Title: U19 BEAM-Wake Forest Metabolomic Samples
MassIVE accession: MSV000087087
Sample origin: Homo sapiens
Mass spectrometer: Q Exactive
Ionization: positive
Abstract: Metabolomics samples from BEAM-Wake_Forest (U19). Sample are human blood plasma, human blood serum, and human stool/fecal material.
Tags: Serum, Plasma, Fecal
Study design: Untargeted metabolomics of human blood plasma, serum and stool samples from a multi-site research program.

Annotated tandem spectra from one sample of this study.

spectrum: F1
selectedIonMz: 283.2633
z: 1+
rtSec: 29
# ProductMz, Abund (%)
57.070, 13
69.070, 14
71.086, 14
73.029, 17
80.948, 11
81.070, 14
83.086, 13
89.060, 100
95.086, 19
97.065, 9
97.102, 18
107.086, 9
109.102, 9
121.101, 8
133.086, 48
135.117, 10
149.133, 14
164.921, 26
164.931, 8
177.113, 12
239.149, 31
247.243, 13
Ion formula C18H35O2+; adduct and structure open. Confidence 1.00.
Peak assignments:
247.243 C18H31+ (loss of 2 H2O)
149.133 C11H17+
135.117 C10H15+
121.101 C9H13+
109.102 C8H13+
107.086 C8H11+
97.102 C7H13+
97.065 C6H9O+
95.086 C7H11+
83.086 C6H11+
81.070 C6H9+
73.029 C3H5O2+
71.086 C5H11+
69.070 C5H9+
57.070 C4H9+

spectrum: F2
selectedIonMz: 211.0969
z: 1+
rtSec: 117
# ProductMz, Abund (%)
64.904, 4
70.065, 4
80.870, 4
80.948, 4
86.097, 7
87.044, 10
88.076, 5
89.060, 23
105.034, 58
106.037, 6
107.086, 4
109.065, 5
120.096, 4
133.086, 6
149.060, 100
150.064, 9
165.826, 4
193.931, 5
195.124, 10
Likely formula C11H14O4 ([M+H]+, ion C11H15O4+). Likely class: Benzene and substituted derivatives. Confidence 0.99.
Chance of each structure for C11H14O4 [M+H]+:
2-(2-Hydroxyethoxy)ethyl benzoate, O=C(OCCOCCO)c1ccccc1: 0.52
something else: 0.48
Peak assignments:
149.060 C9H9O2+ (loss of C2H6O2)
109.065 C7H9O+
105.034 C7H5O+
89.060 C4H9O2+
87.044 C4H7O2+

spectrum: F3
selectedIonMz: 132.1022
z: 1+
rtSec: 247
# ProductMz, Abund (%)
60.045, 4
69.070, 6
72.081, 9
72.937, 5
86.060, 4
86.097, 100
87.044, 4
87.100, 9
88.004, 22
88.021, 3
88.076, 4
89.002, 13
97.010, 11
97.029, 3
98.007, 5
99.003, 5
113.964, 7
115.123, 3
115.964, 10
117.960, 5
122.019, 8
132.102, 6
Likely formula C6H13NO2 ([M+H]+, ion C6H14NO2+). Likely class: Carboxylic acids and derivatives. Confidence 0.95.
Chance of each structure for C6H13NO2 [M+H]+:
Leucine, CC(C)CC(N)C(=O)O: 0.13
Isoleucine, CCC(C)C(N)C(=O)O: 0.06
Norleucine, CCCCC(N)C(=O)O: 0.04
something else: 0.77
Peak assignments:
132.102 precursor
86.097 C5H12N+ (loss of CH2O2)
72.081 C4H10N+ (loss of C2H4O2)
69.070 C5H9+ (loss of CH5NO2)
60.045 C2H6NO+ (loss of C4H8O)
